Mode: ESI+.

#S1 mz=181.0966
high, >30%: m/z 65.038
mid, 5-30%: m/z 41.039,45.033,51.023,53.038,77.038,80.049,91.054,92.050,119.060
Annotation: Composition C9H13N2O2+; not identified further. Estimated probability 1.00. Retention 0.6 min.
Fragment ions: 41.039 = C3H5+; 45.033 = C2H5O+; 51.023 = C4H3+; 53.038 = C4H5+; 65.038 = C5H5+; 77.038 = C6H5+; 80.049 = C5H6N+; 91.054 = C7H7+; 92.050 = C6H6N+; 119.060 = C7H7N2+

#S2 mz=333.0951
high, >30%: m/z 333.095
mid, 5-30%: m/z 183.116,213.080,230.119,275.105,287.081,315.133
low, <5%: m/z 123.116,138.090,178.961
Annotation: No annotation. Retention 1.0 min.

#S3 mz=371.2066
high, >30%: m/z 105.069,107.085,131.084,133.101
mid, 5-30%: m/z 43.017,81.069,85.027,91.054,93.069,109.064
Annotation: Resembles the [M+H]+ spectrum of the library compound (COC1OC(O)C2(CCC3(O2)C(C)CC2OC(=O)C4(C)CCCC3(C)C24)C1O, m/z 397.2221); the precursor differs by -C2H2. Likely C19H30O7, observed as [M+H]+. Treat the relationship as a lead only. Retention 1.3 min.
Fragment ions: 43.017 = C2H3O+; 81.069 = C6H9+; 91.054 = C7H7+; 93.069 = C7H9+; 105.069 = C8H9+; 107.085 = C8H11+; 109.064 = C7H9O+; 131.084 = C10H11+; 133.101 = C10H13+

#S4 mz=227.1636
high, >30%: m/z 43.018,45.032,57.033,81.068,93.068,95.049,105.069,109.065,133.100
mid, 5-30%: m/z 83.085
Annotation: Ion C13H23O3+, likely [M+H]+ of C13H22O3; structure open. Estimated probability 0.91. Retention 1.3 min.
Fragment ions: 43.018 = C2H3O+; 45.032 = C2H5O+; 57.033 = C3H5O+; 83.085 = C6H11+; 95.049 = C6H7O+; 105.069 = C8H9+; 109.065 = C7H9O+; 133.100 = C10H13+

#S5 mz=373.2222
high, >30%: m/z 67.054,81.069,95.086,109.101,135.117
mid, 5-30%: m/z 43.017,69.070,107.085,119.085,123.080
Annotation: Ion C19H33O7+, likely [M+H]+ of C19H32O7; structure open. Class: Fatty Acyls. Estimated probability 0.92. Retention 1.5 min.
Fragment ions: 43.017 = C2H3O+; 67.054 = C5H7+; 69.070 = C5H9+; 81.069 = C6H9+; 95.086 = C7H11+; 107.085 = C8H11+; 109.101 = C8H13+; 119.085 = C9H11+; 123.080 = C8H11O+; 135.117 = C10H15+
Possible structures for C19H32O7 [M+H]+ (probability): Megastigm-5-en-4-one 9-glucoside, CC1=C(CCC(C)OC2OC(CO)C(O)C(O)C2O)C(C)(C)CCC1=O, p=0.07; CC1=CC(=O)CC(C)(C)C1CCC(C)OC1OC(CO)C(O)C(O)C1O, p=0.04; not listed, p=0.89

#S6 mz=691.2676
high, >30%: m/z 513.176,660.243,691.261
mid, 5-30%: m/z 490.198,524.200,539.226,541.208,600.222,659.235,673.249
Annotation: No confident match or formula. Retention 1.8 min.

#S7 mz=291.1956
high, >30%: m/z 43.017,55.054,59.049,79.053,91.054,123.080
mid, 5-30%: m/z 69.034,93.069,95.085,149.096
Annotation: Ion C18H27O3+, likely [M+H]+ of C18H26O3; structure open. Estimated probability 0.91. Retention 1.9 min.
Fragment ions: 43.017 = C2H3O+; 55.054 = C4H7+; 59.049 = C3H7O+; 69.034 = C4H5O+; 79.053 = C6H7+; 91.054 = C7H7+; 93.069 = C7H9+; 95.085 = C7H11+; 123.080 = C8H11O+; 149.096 = C10H13O+

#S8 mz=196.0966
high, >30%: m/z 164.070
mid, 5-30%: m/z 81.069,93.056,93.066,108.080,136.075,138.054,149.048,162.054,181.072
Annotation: Ion C10H14NO3+, likely [M+H]+ of C10H13NO3; structure open. Estimated probability 0.97. Retention 1.9 min.
Fragment ions: 81.069 = C6H9+; 93.056 = C6H7N+•; 108.080 = C7H10N+; 136.075 = C8H10NO+; 138.054 = C7H8NO2+; 162.054 = C9H8NO2+; 164.070 = C9H10NO2+

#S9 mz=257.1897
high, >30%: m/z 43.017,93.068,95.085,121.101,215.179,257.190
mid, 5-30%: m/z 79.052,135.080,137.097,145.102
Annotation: Composition C18H25O+; not identified further. Estimated probability 0.96. Retention 2.1 min.
Fragment ions: 43.017 = C2H3O+; 93.068 = C7H9+; 95.085 = C7H11+; 121.101 = C9H13+; 135.080 = C9H11O+; 137.097 = C9H13O+; 215.179 = C16H23+; 257.190 = C18H25O+ (precursor)

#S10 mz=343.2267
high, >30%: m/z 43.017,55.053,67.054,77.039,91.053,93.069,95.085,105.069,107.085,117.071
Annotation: Ion C22H31O3+, likely [M+H]+ of C22H30O3; structure open. Estimated probability 1.00. Retention 2.4 min.
Fragment ions: 43.017 = C2H3O+; 55.053 = C4H7+; 67.054 = C5H7+; 77.039 = C6H5+; 91.053 = C7H7+; 93.069 = C7H9+; 95.085 = C7H11+; 105.069 = C8H9+; 107.085 = C8H11+; 117.071 = C9H9+
Possible structures for C22H30O3 [M+H]+ (probability): megestrol, CC(=O)C1(O)CCC2C3C=C(C)C4=CC(=O)CCC4(C)C3CCC21C, p=0.37; 6alpha-Methylpregn-4-ene-3,11,20-trione, CC(=O)C1CCC2C3CC(C)C4=CC(=O)CCC4(C)C3C(=O)CC12C, p=0.14; CC(=O)C1CCC2C3CC(C)C4=CC(=O)CC(=O)C4(C)C3CCC12C, p=0.08; CC(=O)C1CCC2C3CC(C)C4=CC(=O)CCC4(C)C34OC4CC12C, p=0.08; C#CC1(O)CCC2C3CCC4=CC(OC(C)=O)CCC4C3CCC21C, p=0.07; not listed, p=0.26

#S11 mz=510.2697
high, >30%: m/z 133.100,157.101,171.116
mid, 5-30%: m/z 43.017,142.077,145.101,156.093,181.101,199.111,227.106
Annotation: Ion C26H40NO9+, likely [M+NH4]+ of C26H36O9; structure open. Estimated probability 0.98. Retention 2.7 min.
Fragment ions: 43.017 = C2H3O+; 133.100 = C10H13+; 142.077 = C11H10+•; 145.101 = C11H13+; 156.093 = C12H12+•; 157.101 = C12H13+; 171.116 = C13H15+; 181.101 = C14H13+; 199.111 = C14H15O+; 227.106 = C15H15O2+

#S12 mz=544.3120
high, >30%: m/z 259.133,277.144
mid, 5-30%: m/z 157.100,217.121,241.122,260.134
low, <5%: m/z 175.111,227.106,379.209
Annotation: Ion C27H46NO10+, likely [M+NH4]+ of C27H42O10; structure open. Estimated probability 0.97. Retention 2.9 min.
Fragment ions: 157.100 = C12H13+; 175.111 = C12H15O+; 217.121 = C14H17O2+; 241.122 = C16H17O2+; 259.133 = C16H19O3+; 277.144 = C16H21O4+

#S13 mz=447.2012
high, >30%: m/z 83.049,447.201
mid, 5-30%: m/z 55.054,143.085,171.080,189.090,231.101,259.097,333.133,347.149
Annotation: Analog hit: Tifruticin, desoxy-3-dehydro-15-hydroxy | C=C1C(=O)OC2C=C(CO)C(=O)C=CC(C)(O)CC(OC(=O)C(C)=CC)C12 | [M+H]+ | delta +70.0419 | +C4H6O. Likely C24H30O8, observed as [M+H]+. The scaffold is a hypothesis. Retention 3.1 min.
Fragment ions: 55.054 = C4H7+; 83.049 = C5H7O+; 143.085 = C11H11+; 171.080 = C12H11O+; 189.090 = C12H13O2+; 231.101 = C14H15O3+; 259.097 = C15H15O4+; 347.149 = C19H23O6+; 447.201 = C24H31O8+ (precursor)

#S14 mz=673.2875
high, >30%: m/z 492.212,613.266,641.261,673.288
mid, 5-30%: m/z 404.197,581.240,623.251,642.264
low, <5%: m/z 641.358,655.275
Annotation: Ion C36H41N4O9+, likely [M+H]+ of C36H40N4O9; structure open. Estimated probability 0.97. Retention 3.3 min.
Fragment ions: 404.197 = C24H26N3O3+; 581.240 = C33H33N4O6+; 613.266 = C34H37N4O7+; 623.251 = C35H35N4O7+; 641.261 = C35H37N4O8+; 655.275 = C36H39N4O8+; 673.288 = C36H41N4O9+ (precursor)

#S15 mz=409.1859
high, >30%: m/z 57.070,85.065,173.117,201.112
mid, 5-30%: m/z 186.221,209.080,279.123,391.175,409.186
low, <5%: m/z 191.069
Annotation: Ion formula probably C21H29O8+. Estimated probability 0.51. Retention 3.4 min.
Fragment ions: 57.070 = C4H9+; 85.065 = C5H9O+; 173.117 = C9H17O3+; 191.069 = C11H11O3+; 201.112 = C10H17O4+; 209.080 = C11H13O4+; 279.123 = C15H19O5+; 391.175 = C21H27O7+; 409.186 = C21H29O8+ (precursor)

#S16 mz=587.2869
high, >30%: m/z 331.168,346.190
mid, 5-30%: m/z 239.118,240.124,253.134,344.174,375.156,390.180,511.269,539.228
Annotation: Ion C33H39N4O6+, likely [M+H]+ of C33H38N4O6; structure open. Estimated probability 0.91. Retention 4.0 min.
Fragment ions: 239.118 = C15H15N2O+; 240.124 = C15H16N2O+•; 253.134 = C16H17N2O+; 331.168 = C23H23O2+; 344.174 = C22H22N3O+; 346.190 = C22H24N3O+; 390.180 = C23H24N3O3+; 511.269 = C31H35N4O3+; 539.228 = C31H31N4O5+
Possible structures for C33H38N4O6 [M+H]+ (probability): CCC1=C(C)C(=Cc2[nH]c(C=C3N=C(C=C4NC(=O)C(C)=C4CC)C(C)=C3CCC(=O)O)c(CCC(=O)O)c2C)NC1=O, p=0.07; CCC1=C(C)C(=O)NC1=CC1=NC(=Cc2[nH]c(C=C3NC(=O)C(C)=C3CC)c(C)c2CCC(=O)O)C(CCC(=O)O)=C1C, p=0.05; not listed, p=0.88

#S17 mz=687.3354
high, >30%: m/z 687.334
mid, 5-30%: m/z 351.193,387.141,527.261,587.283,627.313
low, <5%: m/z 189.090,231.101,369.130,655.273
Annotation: Ion C35H52NaO12+, likely [M+Na]+ of C35H52O12; structure open. Class: Carboxylic acids and derivatives. Estimated probability 0.94. Retention 4.5 min.
Fragment ions: 189.090 = C12H13O2+; 231.101 = C14H15O3+; 627.313 = C33H48NaO10+; 687.334 = C35H52NaO12+ (precursor)
Possible structures for C35H52O12 [M+Na]+ (probability): CC=C(C)C(=O)OC1C(C)=C2C(C1OC(=O)CCCCCCC)C(C)(OC(C)=O)CC(OC(=O)C(C)CC)C1(O)C2OC(=O)C1(C)O, p=0.22; CC=C(C)C(=O)OC1C(C)=C2C(C1OC(=O)CCCC(C)CC)C(C)(OC(C)=O)CC(OC(=O)C(C)CC)C1(O)C2OC(=O)C1(C)O, p=0.07; CC=C(C)C(=O)OC1C(C)=C2C(C1OC(=O)CCCCC(C)C)C(C)(OC(C)=O)CC(OC(=O)C(C)CC)C1(O)C2OC(=O)C1(C)O, p=0.03; not listed, p=0.68

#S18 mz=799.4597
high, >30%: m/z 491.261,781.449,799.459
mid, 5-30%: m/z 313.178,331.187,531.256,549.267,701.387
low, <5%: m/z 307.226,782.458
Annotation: Ion C43H68NaO12+, likely [M+Na]+ of C43H68O12; structure open. Estimated probability 0.91. Retention 4.6 min.
Fragment ions: 781.449 = C43H66NaO11+; 799.459 = C43H68NaO12+ (precursor)

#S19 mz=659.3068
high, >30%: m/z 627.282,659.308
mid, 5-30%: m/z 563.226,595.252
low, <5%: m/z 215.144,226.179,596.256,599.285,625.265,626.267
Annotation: Ion C36H43N4O8+, likely [M+H]+ of C36H42N4O8; structure open. Class: Tetrapyrroles and derivatives. Estimated probability 0.91. Retention 5.0 min.
Fragment ions: 215.144 = C15H19O+; 226.179 = C13H24NO2+; 563.226 = C33H31N4O5+; 595.252 = C34H35N4O6+; 599.285 = C34H39N4O6+; 625.265 = C35H37N4O7+; 627.282 = C35H39N4O7+; 659.308 = C36H43N4O8+ (precursor)
Possible structures for C36H42N4O8 [M+H]+ (probability): CCc1c(C)c2[nH]c1=Cc1[nH]c(c(C(=O)OC)c1C)C(CC(=O)OC)=C1NC(=Cc3[nH]c(c(C(=O)O)c3C)C=2)C(C)C1CCC(=O)OC, p=0.14; not listed, p=0.86

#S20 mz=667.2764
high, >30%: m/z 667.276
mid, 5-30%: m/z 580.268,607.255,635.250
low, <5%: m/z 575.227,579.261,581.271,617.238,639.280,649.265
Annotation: Ion C37H39N4O8+, likely [M+H]+ of C37H38N4O8; structure open. Estimated probability 0.97. Retention 5.1 min.
Fragment ions: 575.227 = C34H31N4O5+; 579.261 = C34H35N4O5+; 607.255 = C35H35N4O6+; 617.238 = C36H33N4O6+; 635.250 = C36H35N4O7+; 639.280 = C36H39N4O7+; 649.265 = C37H37N4O7+; 667.276 = C37H39N4O8+ (precursor)

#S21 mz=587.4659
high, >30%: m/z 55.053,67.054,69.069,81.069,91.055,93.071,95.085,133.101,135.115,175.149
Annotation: Ion formula probably C37H63O5+. Estimated probability 0.87. Retention 6.4 min.
Fragment ions: 55.053 = C4H7+; 67.054 = C5H7+; 69.069 = C5H9+; 81.069 = C6H9+; 91.055 = C7H7+; 95.085 = C7H11+; 133.101 = C10H13+; 135.115 = C10H15+; 175.149 = C13H19+

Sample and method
Organism: Thapsia garganica
Preparation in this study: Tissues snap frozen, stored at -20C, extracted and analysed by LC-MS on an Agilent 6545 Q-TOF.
Data set: Thapsia Chemical Defense
Tags: Thapsia, Chemical defense, Thapsigargin, Nortrilobolide
